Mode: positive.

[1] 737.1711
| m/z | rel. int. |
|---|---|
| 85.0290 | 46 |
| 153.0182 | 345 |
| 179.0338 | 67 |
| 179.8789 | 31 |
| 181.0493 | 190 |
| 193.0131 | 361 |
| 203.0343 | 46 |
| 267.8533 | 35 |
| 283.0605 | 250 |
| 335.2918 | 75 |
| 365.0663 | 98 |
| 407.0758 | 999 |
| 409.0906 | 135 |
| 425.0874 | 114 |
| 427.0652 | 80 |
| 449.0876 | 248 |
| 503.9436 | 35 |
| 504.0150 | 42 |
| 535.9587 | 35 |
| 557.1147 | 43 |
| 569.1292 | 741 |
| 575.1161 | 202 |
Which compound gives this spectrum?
C36H33O17+; most likely C36H32O17 as [M+H]+. No structure assigned. (p = 0.90). Eluted at 4.3 min.
Annotated peaks: 85.0290 C4H5O2+ | 153.0182 C7H5O4+ | 179.0338 C9H7O4+ | 181.0493 C9H9O4+ | 193.0131 C9H5O5+ | 203.0343 C11H7O4+ | 283.0605 C16H11O5+ | 365.0663 C20H13O7+ | 407.0758 C22H15O8+ | 409.0906 C22H17O8+ | 425.0874 C22H17O9+ | 427.0652 C21H15O10+ | 449.0876 C24H17O9+ | 557.1147 C23H25O16+ | 569.1292 C28H25O13+ | 575.1161 C30H23O12+

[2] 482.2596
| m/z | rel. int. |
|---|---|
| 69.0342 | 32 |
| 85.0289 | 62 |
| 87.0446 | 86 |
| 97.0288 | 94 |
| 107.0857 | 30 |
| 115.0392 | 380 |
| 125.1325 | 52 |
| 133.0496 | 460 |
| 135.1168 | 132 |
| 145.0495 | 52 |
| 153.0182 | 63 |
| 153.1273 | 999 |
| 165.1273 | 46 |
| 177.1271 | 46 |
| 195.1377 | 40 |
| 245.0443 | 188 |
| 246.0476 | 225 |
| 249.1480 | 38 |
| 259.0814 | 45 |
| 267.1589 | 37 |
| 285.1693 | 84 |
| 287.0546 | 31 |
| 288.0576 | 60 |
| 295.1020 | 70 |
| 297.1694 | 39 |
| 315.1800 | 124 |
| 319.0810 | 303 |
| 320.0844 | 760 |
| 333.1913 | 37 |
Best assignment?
C21H40NO11+; most likely C21H36O11 as [M+NH4]+. No structure assigned. (p = 0.97). Eluted at 4.3 min.
Annotated peaks: 85.0289 C4H5O2+ | 87.0446 C4H7O2+ | 97.0288 C5H5O2+ | 115.0392 C5H7O3+ | 125.1325 C9H17+ | 133.0496 C5H9O4+ | 135.1168 C10H15+ | 145.0495 C6H9O4+ | 153.0182 C7H5O4+ | 153.1273 C10H17O+ | 165.1273 C11H17O+ | 177.1271 C12H17O+ | 245.0443 C13H9O5+ | 259.0814 C11H15O7+ | 285.1693 C15H25O5+ | 288.0576 C7H14NO11+ | 295.1020 C11H19O9+ | 315.1800 C16H27O6+

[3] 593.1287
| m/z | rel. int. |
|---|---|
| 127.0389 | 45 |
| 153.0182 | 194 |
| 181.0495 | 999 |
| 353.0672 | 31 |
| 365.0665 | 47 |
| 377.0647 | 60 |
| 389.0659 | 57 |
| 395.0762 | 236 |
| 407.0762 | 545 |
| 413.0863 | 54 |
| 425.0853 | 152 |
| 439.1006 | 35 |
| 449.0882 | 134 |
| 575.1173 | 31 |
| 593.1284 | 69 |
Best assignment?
The ion is C30H25O13+. (p = 0.99). Eluted at 4.3 min.
Annotated peaks: 127.0389 C6H7O3+ | 153.0182 C7H5O4+ | 181.0495 C9H9O4+ | 365.0665 C20H13O7+ | 377.0647 C21H13O7+ | 389.0659 C22H13O7+ | 395.0762 C21H15O8+ | 407.0762 C22H15O8+ | 413.0863 C21H17O9+ | 425.0853 C22H17O9+ | 449.0882 C24H17O9+ | 593.1284 C30H25O13+ precursor

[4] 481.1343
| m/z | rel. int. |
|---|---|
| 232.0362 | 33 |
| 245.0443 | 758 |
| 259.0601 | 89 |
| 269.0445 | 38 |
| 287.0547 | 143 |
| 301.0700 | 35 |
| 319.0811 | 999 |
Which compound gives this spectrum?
C22H25O12+; most likely C22H24O12 as [M+H]+. No structure assigned. (p = 0.98). Eluted at 4.3 min.
Annotated peaks: 245.0443 C13H9O5+ | 259.0601 C14H11O5+ | 287.0547 C15H11O6+ | 319.0811 C16H15O7+

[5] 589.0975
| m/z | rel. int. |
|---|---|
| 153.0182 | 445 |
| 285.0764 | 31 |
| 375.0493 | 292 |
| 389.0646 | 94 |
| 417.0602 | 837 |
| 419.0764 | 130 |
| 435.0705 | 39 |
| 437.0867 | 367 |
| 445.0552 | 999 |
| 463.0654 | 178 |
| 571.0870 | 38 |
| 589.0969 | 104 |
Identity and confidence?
C30H21O13+; most likely C30H20O13 as [M+H]+. No structure assigned. Class: Flavonoids. (p = 0.99). Eluted at 4.3 min.
Annotated peaks: 153.0182 C7H5O4+ | 375.0493 C21H11O7+ | 389.0646 C22H13O7+ | 417.0602 C23H13O8+ | 419.0764 C23H15O8+ | 437.0867 C23H17O9+ | 445.0552 C24H13O9+ | 463.0654 C24H15O10+ | 589.0969 C30H21O13+ precursor

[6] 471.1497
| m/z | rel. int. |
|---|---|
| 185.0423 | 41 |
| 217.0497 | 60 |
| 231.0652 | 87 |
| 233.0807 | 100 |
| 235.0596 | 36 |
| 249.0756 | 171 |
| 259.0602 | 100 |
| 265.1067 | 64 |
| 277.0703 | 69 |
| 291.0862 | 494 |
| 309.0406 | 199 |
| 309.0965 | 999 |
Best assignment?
The ion is C21H27O12+. (p = 0.98). Eluted at 4.3 min.
Annotated peaks: 217.0497 C12H9O4+ | 231.0652 C13H11O4+ | 233.0807 C13H13O4+ | 249.0756 C13H13O5+ | 259.0602 C14H11O5+ | 265.1067 C14H17O5+ | 277.0703 C14H13O6+ | 291.0862 C15H15O6+ | 309.0965 C15H17O7+

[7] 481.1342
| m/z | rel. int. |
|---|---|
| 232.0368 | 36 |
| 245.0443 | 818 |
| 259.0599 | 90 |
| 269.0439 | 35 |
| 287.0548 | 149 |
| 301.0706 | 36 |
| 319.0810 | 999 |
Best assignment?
C22H25O12+; most likely C22H24O12 as [M+H]+. No structure assigned. (p = 0.98). Eluted at 4.3 min.
Annotated peaks: 245.0443 C13H9O5+ | 259.0599 C14H11O5+ | 287.0548 C15H11O6+ | 319.0810 C16H15O7+

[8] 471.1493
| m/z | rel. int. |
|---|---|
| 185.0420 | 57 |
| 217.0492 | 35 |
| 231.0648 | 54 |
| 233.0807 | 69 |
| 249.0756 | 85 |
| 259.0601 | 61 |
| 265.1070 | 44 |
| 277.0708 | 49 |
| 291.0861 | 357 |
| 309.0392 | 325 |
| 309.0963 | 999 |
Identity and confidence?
The ion is C21H27O12+. (p = 0.98). Eluted at 4.4 min.
Annotated peaks: 231.0648 C13H11O4+ | 233.0807 C13H13O4+ | 249.0756 C13H13O5+ | 259.0601 C14H11O5+ | 265.1070 C14H17O5+ | 277.0708 C14H13O6+ | 291.0861 C15H15O6+ | 309.0963 C15H17O7+

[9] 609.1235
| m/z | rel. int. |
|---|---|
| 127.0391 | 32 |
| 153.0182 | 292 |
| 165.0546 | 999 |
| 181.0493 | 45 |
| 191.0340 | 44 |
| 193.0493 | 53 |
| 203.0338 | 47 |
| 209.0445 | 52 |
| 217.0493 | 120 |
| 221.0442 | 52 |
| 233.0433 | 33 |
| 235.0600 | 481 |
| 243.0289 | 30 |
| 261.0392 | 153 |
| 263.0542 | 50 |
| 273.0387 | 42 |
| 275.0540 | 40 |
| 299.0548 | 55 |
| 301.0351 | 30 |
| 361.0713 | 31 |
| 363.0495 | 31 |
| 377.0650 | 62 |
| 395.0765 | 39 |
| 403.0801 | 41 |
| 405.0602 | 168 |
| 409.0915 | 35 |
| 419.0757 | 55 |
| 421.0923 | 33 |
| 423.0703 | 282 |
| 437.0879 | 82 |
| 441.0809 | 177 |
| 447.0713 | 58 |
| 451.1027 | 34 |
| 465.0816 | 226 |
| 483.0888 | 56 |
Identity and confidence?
C30H25O14+; most likely C30H24O14 as [M+H]+. No structure assigned. (p = 0.93). Eluted at 4.4 min.
Annotated peaks: 153.0182 C7H5O4+ | 165.0546 C9H9O3+ | 181.0493 C9H9O4+ | 191.0340 C10H7O4+ | 193.0493 C10H9O4+ | 203.0338 C11H7O4+ | 209.0445 C10H9O5+ | 217.0493 C12H9O4+ | 221.0442 C11H9O5+ | 235.0600 C12H11O5+ | 261.0392 C13H9O6+ | 263.0542 C13H11O6+ | 273.0387 C14H9O6+ | 275.0540 C14H11O6+ | 299.0548 C16H11O6+ | 377.0650 C21H13O7+ | 403.0801 C23H15O7+ | 405.0602 C22H13O8+ | 419.0757 C23H15O8+ | 423.0703 C22H15O9+ | 437.0879 C23H17O9+ | 441.0809 C22H17O10+ | 447.0713 C24H15O9+ | 465.0816 C24H17O10+
Chance of each structure for C30H24O14 [M+H]+: O=C1C(O)=C2c3c(C4Oc5cc(O)cc(O)c5CC4O)cc(O)c(O)c3OC23CC1(O)OC1Cc2c(O)cc(O)cc2OC13 0.08 | Oc1cc(O)c2c(c1)OC1(c3cc(O)c(O)c(O)c3)Oc3cc4c(c(O)c3C2C1O)CC(O)C(c1cc(O)c(O)c(O)c1)O4 0.04 | something else 0.88

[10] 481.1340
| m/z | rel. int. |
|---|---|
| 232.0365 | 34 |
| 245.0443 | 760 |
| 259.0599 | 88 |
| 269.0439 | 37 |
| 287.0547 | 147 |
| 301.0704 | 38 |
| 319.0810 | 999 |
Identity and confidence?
C22H25O12+; most likely C22H24O12 as [M+H]+. No structure assigned. (p = 0.98). Eluted at 4.4 min.
Annotated peaks: 245.0443 C13H9O5+ | 259.0599 C14H11O5+ | 287.0547 C15H11O6+ | 319.0810 C16H15O7+

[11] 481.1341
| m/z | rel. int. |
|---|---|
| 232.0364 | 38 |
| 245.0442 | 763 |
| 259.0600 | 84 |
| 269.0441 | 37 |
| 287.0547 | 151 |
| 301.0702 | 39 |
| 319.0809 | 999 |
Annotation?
C22H25O12+; most likely C22H24O12 as [M+H]+. No structure assigned. (p = 0.98). Eluted at 4.4 min.
Annotated peaks: 245.0442 C13H9O5+ | 259.0600 C14H11O5+ | 287.0547 C15H11O6+ | 319.0809 C16H15O7+

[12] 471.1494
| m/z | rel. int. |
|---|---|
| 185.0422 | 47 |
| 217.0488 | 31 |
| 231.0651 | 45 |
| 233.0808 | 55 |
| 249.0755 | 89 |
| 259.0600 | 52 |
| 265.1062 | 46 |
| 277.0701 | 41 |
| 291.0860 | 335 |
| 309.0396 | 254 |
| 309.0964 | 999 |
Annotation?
The ion is C21H27O12+. (p = 0.98). Eluted at 4.4 min.
Annotated peaks: 231.0651 C13H11O4+ | 233.0808 C13H13O4+ | 249.0755 C13H13O5+ | 259.0600 C14H11O5+ | 265.1062 C14H17O5+ | 277.0701 C14H13O6+ | 291.0860 C15H15O6+ | 309.0964 C15H17O7+

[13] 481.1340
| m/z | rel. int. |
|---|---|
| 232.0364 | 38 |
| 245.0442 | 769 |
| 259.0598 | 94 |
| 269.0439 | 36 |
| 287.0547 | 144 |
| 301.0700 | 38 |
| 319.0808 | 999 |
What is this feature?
C22H25O12+; most likely C22H24O12 as [M+H]+. No structure assigned. (p = 0.98). Eluted at 4.4 min.
Annotated peaks: 245.0442 C13H9O5+ | 259.0598 C14H11O5+ | 287.0547 C15H11O6+ | 319.0808 C16H15O7+

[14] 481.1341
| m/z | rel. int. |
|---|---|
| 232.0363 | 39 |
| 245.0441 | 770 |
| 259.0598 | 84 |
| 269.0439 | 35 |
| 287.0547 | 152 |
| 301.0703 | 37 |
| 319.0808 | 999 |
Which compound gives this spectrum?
C22H25O12+; most likely C22H24O12 as [M+H]+. No structure assigned. (p = 0.98). Eluted at 4.4 min.
Annotated peaks: 245.0441 C13H9O5+ | 259.0598 C14H11O5+ | 287.0547 C15H11O6+ | 319.0808 C16H15O7+

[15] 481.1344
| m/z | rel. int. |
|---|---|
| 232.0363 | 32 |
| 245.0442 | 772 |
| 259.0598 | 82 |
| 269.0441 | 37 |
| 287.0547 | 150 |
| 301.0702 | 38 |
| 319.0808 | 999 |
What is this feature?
C22H25O12+; most likely C22H24O12 as [M+H]+. No structure assigned. (p = 0.98). Eluted at 4.5 min.
Annotated peaks: 245.0442 C13H9O5+ | 259.0598 C14H11O5+ | 287.0547 C15H11O6+ | 319.0808 C16H15O7+

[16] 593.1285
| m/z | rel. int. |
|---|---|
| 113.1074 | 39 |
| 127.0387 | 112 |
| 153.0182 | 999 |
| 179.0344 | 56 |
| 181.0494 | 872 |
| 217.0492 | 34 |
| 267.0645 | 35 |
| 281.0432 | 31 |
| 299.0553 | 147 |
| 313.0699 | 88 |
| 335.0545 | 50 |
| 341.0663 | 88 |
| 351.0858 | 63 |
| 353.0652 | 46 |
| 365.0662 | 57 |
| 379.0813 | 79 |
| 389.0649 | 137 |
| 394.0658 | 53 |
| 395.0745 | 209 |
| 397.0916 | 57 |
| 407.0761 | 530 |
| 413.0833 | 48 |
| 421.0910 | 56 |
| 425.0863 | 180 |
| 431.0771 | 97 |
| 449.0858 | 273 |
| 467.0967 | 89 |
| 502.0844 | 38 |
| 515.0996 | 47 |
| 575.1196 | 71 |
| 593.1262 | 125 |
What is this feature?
The ion is C30H25O13+. (p = 0.99). Eluted at 4.5 min.
Annotated peaks: 127.0387 C6H7O3+ | 153.0182 C7H5O4+ | 179.0344 C9H7O4+ | 181.0494 C9H9O4+ | 299.0553 C16H11O6+ | 313.0699 C17H13O6+ | 335.0545 C19H11O6+ | 341.0663 C18H13O7+ | 351.0858 C20H15O6+ | 353.0652 C19H13O7+ | 365.0662 C20H13O7+ | 379.0813 C21H15O7+ | 389.0649 C22H13O7+ | 397.0916 C21H17O8+ | 407.0761 C22H15O8+ | 421.0910 C23H17O8+ | 425.0863 C22H17O9+ | 431.0771 C24H15O8+ | 449.0858 C24H17O9+ | 467.0967 C24H19O10+ | 515.0996 C28H19O10+ | 575.1196 C30H23O12+ | 593.1262 C30H25O13+ precursor

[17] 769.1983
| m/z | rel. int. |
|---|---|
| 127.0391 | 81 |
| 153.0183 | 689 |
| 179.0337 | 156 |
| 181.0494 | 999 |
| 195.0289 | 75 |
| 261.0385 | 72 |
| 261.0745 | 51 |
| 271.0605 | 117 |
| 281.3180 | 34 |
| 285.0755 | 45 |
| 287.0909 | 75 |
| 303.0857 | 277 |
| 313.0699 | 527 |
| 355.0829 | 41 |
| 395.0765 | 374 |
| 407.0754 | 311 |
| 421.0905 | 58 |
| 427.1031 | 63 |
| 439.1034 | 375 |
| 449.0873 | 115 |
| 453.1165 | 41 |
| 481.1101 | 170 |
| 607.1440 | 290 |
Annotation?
C37H37O18+; most likely C37H36O18 as [M+H]+. No structure assigned. (p = 0.95). Eluted at 4.5 min.
Annotated peaks: 127.0391 C6H7O3+ | 153.0183 C7H5O4+ | 179.0337 C9H7O4+ | 181.0494 C9H9O4+ | 195.0289 C9H7O5+ | 261.0385 C13H9O6+ | 271.0605 C15H11O5+ | 285.0755 C16H13O5+ | 287.0909 C16H15O5+ | 303.0857 C16H15O6+ | 313.0699 C17H13O6+ | 355.0829 C19H15O7+ | 395.0765 C21H15O8+ | 407.0754 C22H15O8+ | 421.0905 C23H17O8+ | 427.1031 C22H19O9+ | 439.1034 C23H19O9+ | 449.0873 C24H17O9+ | 453.1165 C24H21O9+ | 607.1440 C31H27O13+

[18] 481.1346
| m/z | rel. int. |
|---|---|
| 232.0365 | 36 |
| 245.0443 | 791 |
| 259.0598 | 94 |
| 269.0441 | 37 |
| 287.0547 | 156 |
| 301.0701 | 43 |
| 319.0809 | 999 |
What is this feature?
C22H25O12+; most likely C22H24O12 as [M+H]+. No structure assigned. (p = 0.98). Eluted at 4.5 min.
Annotated peaks: 245.0443 C13H9O5+ | 259.0598 C14H11O5+ | 287.0547 C15H11O6+ | 301.0701 C16H13O6+ | 319.0809 C16H15O7+

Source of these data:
Source: Malus domestica
Mass spectrometer: Orbitrap Fusion
Study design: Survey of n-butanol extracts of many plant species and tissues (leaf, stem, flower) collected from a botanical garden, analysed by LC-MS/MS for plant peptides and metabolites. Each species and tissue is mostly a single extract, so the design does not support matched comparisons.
Setting: botanical garden, adult live plants
Material: leaf
Study: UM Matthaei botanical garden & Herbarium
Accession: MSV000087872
